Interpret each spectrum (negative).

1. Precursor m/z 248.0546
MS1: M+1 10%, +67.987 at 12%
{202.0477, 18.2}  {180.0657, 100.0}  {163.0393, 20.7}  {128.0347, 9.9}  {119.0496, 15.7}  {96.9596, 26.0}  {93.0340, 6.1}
Composition C10H11NNaO5-; not identified further. Class: Carboxylic acids and derivatives. Another ion of the same compound would help confirm this. tR 2.0 min. Collision energy 35.

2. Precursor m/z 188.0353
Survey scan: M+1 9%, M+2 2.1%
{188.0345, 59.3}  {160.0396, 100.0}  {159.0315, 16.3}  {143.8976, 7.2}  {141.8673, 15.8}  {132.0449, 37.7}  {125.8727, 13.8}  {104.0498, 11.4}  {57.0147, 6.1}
Composition C10H6NO3-; not identified further. tR 5.9 min. Collision energy 35.

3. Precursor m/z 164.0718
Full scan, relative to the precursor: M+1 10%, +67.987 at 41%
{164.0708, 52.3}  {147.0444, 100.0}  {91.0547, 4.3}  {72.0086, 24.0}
Composition C9H10NO2-; not identified further. Class: Carboxylic acids and derivatives. tR 4.4 min. Collision energy 35.

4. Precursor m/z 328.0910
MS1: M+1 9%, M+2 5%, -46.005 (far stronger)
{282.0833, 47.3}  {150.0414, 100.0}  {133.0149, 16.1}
Composition C11H14N5O7-; not identified further. Class: Purine nucleosides. tR 4.1 min. Collision energy 35.

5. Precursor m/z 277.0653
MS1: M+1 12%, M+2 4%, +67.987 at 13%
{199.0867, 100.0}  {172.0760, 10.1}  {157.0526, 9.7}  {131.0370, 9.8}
Ion C13H13N2O3S-, likely [M-H]- of C13H14N2O3S; structure open. tR 5.6 min. Collision energy 35.
Structure candidates for C13H14N2O3S [M-H]-, most likely first: O=C(O)C1CSC(Cc2c[nH]c3ccc(O)cc23)N1: 18%; none of these: 82%

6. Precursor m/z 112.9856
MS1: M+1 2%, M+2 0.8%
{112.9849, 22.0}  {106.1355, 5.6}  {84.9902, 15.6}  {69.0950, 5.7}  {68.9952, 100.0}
Ion C2F3O2-, likely [M-H]- of C2HF3O2; structure open. Class: Carboxylic acids and derivatives. tR 4.3 min. Collision energy 35.
Structure candidates for C2HF3O2 [M-H]-, most likely first: Trifluoroacetic acid, O=C(O)C(F)(F)F: 41%; 2,2-difluoro-2-hydroxyacetyl fluoride, O=C(F)C(O)(F)F: 19%; none of these: 40%

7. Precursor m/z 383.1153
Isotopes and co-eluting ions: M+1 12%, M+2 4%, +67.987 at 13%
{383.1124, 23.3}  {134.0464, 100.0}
[M-H]- of S-adenosylhomocysteine (C14H20N6O5S); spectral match. c1nc2c(N)ncnc2n1C1OC(CSCCC(N)C(=O)O)C(O)C1O. Class: 5-deoxyribonucleosides. tR 2.7 min. Collision energy 35.

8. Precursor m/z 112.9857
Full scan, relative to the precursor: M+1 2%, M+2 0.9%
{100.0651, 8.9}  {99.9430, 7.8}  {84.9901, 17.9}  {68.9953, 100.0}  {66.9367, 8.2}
Ion C2F3O2-, likely [M-H]- of C2HF3O2; structure open. Class: Carboxylic acids and derivatives. tR 2.4 min. Collision energy 35.
Structure candidates for C2HF3O2 [M-H]-, most likely first: Trifluoroacetic acid, O=C(O)C(F)(F)F: 41%; 2,2-difluoro-2-hydroxyacetyl fluoride, O=C(F)C(O)(F)F: 22%; none of these: 37%

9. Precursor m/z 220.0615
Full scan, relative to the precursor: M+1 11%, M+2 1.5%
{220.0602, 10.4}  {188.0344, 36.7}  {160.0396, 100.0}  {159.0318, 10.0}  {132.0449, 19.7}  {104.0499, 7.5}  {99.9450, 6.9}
Composition C11H10NO4-; not identified further. tR 6.0 min. Collision energy 35.

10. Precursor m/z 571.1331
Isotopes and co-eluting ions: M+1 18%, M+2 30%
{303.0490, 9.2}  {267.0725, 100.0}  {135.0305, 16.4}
Composition C20H24ClN8O10-; not identified further. Another ion of the same compound would help confirm this. tR 4.0 min. Collision energy 35.

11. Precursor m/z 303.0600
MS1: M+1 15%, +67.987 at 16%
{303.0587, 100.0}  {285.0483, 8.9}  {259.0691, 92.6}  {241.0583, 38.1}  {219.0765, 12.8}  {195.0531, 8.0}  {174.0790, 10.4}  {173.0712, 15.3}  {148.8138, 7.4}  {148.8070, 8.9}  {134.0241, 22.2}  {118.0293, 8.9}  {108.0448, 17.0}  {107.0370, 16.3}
Ion C12H12N2NaO6-, likely [M+Na-2H]- of C12H14N2O6; structure open. Class: Carboxylic acids and derivatives. Another ion of the same compound would help confirm this. tR 4.9 min. Collision energy 35.

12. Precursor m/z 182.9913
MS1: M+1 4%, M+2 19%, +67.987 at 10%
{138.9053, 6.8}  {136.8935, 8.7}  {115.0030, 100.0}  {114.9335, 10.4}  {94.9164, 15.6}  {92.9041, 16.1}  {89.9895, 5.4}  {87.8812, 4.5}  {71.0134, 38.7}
Composition C5H4NaO6-; not identified further. Another ion of the same compound would help confirm this. tR 2.5 min. Collision energy 35.

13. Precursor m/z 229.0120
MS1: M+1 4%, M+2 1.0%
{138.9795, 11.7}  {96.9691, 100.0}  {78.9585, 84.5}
Composition C5H10O8P-; not identified further. tR 1.2 min. Collision energy 35.

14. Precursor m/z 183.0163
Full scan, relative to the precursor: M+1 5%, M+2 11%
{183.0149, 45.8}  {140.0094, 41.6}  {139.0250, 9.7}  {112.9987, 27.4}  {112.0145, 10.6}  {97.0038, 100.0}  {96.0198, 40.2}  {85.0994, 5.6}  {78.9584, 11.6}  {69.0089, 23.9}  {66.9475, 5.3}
Ion C5H3N4O4-, likely [M-H]- of C5H4N4O4; structure open. tR 1.4 min. Collision energy 35.
Structure candidates for C5H4N4O4 [M-H]-, most likely first: 5-Hydroxyisourate, O=C1N=C(O)C2(O)NC(O)=NC2=N1: 30%; 1,3,6,8-Tetraazaspiro[4.4]nonane-2,4,7,9-tetrone, O=C1NC(=O)C2(N1)NC(=O)NC2=O: 16%; 1-hydroxy-7,9-dihydro-3H-purine-2,6,8-trione, O=c1[nH]c2[nH]c(=O)n(O)c(=O)c2[nH]1: 9%; O=C1NC(=O)C23NC(=O)NC2(N1)O3: 7%; 8,8-dihydroxy-3H-purine-2,6-dione, O=c1[nH]c(=O)c2c([nH]1)=NC(O)(O)N=2: 6%; none of these: 32%

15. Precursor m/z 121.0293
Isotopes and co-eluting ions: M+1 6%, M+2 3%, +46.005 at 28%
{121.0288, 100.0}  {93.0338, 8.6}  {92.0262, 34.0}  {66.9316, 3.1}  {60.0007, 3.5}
Composition C7H5O2-; not identified further. May be an in-source fragment. tR 5.5 min. Collision energy 35.

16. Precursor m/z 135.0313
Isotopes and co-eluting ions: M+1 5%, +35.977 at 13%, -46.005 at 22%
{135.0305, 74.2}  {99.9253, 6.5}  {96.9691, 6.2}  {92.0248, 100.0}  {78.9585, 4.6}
Composition C5H3N4O-; not identified further. tR 1.6 min. Collision energy 35.

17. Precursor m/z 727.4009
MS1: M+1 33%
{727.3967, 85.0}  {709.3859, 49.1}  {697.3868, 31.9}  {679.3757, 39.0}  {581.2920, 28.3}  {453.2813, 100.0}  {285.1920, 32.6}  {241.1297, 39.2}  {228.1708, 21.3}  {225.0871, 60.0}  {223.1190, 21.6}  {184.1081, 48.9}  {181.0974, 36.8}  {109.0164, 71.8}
Ion C32H55N8O11-, likely [M-H]- of C32H56N8O11; structure open. Class: Polypeptides. tR 5.2 min. Collision energy 35.
Structure candidates for C32H56N8O11 [M-H]-, most likely first: CC(C)CC(NC(=O)C(N)C(C)C)C(=O)NC(CO)C(=O)N1CCCC1C(=O)NC(C)C(=O)NC(CC(=O)O)C(=O)NC(CCCCN)C(=O)O: 11%; none of these: 89%

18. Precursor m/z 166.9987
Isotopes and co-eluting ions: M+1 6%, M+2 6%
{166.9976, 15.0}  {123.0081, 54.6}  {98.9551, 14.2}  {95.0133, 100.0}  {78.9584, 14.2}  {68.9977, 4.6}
Ion C7H3O5-, likely [M-H]- of C7H4O5; structure open. tR 2.4 min. Collision energy 35.
Structure candidates for C7H4O5 [M-H]-, most likely first: 6-hydroxy-3,4-dioxocyclohexa-1,5-diene-1-carboxylic acid, O=C(O)C1=CC(=O)C(=O)C=C1O: 37%; 6-formyl-4-oxopyran-2-carboxylic acid, O=Cc1cc(=O)cc(C(=O)O)o1: 10%; 2-oxo-3-(5-oxofuran-2-ylidene)propanoic acid, O=C1C=CC(=CC(=O)C(=O)O)O1: 7%; 3-(2,5-dioxofuran-3-yl)prop-2-enoic acid, O=C(O)C=CC1=CC(=O)OC1=O: 4%; none of these: 42%

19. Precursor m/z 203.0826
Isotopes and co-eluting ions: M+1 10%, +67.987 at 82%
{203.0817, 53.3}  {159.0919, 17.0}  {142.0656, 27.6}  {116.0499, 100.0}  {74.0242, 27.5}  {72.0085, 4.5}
Composition C11H11N2O2-; not identified further. Class: Indoles and derivatives. tR 5.5 min. Collision energy 35.

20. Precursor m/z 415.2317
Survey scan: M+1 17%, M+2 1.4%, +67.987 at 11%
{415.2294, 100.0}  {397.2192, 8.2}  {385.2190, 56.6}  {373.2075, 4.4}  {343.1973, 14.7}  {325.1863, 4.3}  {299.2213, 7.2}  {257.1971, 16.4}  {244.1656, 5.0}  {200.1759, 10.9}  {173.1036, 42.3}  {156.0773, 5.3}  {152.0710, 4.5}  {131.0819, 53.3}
Ion C17H31N6O6-, likely [M-H]- of C17H32N6O6; structure open. Class: Polypeptides. tR 5.2 min. Collision energy 35.

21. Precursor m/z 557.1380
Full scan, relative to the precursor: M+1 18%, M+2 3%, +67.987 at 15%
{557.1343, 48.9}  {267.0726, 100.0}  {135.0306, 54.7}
Composition C20H22N8NaO10-; not identified further. Another ion of the same compound would help confirm this. tR 4.0 min. Collision energy 35.

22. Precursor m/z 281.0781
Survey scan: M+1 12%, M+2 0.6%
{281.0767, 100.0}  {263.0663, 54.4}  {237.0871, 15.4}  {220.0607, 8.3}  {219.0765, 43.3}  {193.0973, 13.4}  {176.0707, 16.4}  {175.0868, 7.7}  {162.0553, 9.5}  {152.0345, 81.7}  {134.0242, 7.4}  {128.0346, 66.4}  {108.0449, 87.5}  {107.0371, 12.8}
Composition C12H13N2O6-; not identified further. Class: Carboxylic acids and derivatives. tR 5.0 min. Collision energy 35.

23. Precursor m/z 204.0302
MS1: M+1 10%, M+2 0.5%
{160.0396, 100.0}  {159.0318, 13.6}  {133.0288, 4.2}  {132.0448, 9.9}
Ion C10H6NO4-, likely [M-H]- of C10H7NO4; structure open. tR 6.0 min. Collision energy 35.

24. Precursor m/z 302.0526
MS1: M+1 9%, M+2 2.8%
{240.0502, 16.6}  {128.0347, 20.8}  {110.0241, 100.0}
Ion C11H12NO9-, likely [M-H]- of C11H13NO9; structure open. Class: Carboxylic acids and derivatives. tR 4.1 min. Collision energy 35.
Structure candidates for C11H13NO9 [M-H]-, most likely first: O=C(O)CCC(C(=O)O)N1C(=O)CC(O)(CC(=O)O)C1=O: 12%; O=C(O)C=C(CC(=O)NC(CCC(=O)O)C(=O)O)C(=O)O (in silico): 11%; none of these: 77%

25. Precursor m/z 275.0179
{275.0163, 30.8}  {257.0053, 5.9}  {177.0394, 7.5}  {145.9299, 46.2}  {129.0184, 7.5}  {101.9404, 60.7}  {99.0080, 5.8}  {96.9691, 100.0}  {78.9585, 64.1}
Composition C6H12O10P-; not identified further. Class: Organooxygen compounds. tR 2.4 min. Collision energy 35.

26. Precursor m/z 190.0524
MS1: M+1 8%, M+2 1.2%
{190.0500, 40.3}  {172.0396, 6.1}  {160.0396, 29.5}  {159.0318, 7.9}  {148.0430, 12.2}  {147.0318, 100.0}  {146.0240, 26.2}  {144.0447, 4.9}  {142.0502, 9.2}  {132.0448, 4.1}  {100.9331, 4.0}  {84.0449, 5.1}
Composition C10H8NO3-; not identified further. tR 5.9 min. Collision energy 35.

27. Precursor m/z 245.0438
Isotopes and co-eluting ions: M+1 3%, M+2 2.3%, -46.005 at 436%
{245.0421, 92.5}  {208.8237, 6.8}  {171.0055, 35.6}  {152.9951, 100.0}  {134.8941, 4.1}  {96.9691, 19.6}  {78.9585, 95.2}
Composition C6H14O8P-; not identified further. tR 1.5 min. Collision energy 35.

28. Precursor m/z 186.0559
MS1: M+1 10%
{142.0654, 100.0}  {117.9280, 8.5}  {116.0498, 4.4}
Ion C11H8NO2-, likely [M-H]- of C11H9NO2; structure open. Class: Indoles and derivatives. tR 5.6 min. Collision energy 35.
Structure candidates for C11H9NO2 [M-H]-, most likely first: Indoleacrylic acid, O=C(O)C=Cc1c[nH]c2ccccc12: 36%; none of these: 64%

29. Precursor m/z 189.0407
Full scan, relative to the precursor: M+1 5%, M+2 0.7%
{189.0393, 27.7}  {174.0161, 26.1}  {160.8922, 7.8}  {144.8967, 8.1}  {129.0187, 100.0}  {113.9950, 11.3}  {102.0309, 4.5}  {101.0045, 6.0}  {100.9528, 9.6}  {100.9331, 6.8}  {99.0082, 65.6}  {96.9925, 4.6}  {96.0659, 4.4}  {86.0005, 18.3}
Composition C7H9O6-; not identified further. tR 2.3 min. Collision energy 35.

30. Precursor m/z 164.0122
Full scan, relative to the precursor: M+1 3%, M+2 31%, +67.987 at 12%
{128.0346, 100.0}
Composition C5H7ClNO3-; not identified further. tR 1.8 min. Collision energy 35.
Structure candidates, most likely first: Pyroglutamic acid, O=C1CCC(C(=O)O)N1 as [M+Cl]-: 28%; 2-amino-5-chloro-5-oxopentanoic acid, NC(CCC(=O)Cl)C(=O)O as [M-H]-: 14%; 4-(carbonochloridoylamino)butanoic acid, O=C(O)CCCNC(=O)Cl as [M-H]-: 6%; 4-Oxoproline, O=C1CNC(C(=O)O)C1 as [M+Cl]-: 3%; none of these: 49%

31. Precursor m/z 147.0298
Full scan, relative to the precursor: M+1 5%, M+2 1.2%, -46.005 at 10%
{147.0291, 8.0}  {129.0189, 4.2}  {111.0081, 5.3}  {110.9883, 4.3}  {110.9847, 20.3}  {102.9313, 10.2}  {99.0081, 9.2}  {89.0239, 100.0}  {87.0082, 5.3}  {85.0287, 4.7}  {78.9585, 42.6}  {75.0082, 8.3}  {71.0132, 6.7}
Composition C5H7O5-; not identified further. tR 1.3 min. Collision energy 35.

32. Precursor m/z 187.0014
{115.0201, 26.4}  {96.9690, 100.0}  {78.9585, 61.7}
Ion C3H8O7P-, likely [M-H]- of C3H9O7P; structure open. Class: Organic phosphoric acids and derivatives. tR 1.3 min. Collision energy 35.
Structure candidates for C3H9O7P [M-H]-, most likely first: [(2R)-2,3,3-trihydroxypropyl] dihydrogen phosphate, O=P(O)(O)OCC(O)C(O)O: 32%; 1,2,3-trihydroxypropyl dihydrogen phosphate, O=P(O)(O)OC(O)C(O)CO: 11%; 2,2,3-trihydroxypropyl dihydrogen phosphate, O=P(O)(O)OCC(O)(O)CO: 6%; CC(O)C(O)(O)OP(=O)(O)O (in silico): 3%; none of these: 48%

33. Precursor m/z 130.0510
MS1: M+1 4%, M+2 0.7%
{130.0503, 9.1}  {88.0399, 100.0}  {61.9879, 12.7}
Composition C5H8NO3-; not identified further. Class: Carboxylic acids and derivatives. tR 2.4 min. Collision energy 35.

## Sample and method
Species: Homo sapiens
Instrument: Thermo Fusion Tribrid Orbitrap
Treatment: after FMT-AID
Material: colon biopsy
Clinical group: ulcerative colitis
Sample: factor: Post-FMT; chromatography: Reversed phase; ACQUITY UPLC CSH C18 (100 x 1 mm, 1.7 um); sample source: Biopsy
Data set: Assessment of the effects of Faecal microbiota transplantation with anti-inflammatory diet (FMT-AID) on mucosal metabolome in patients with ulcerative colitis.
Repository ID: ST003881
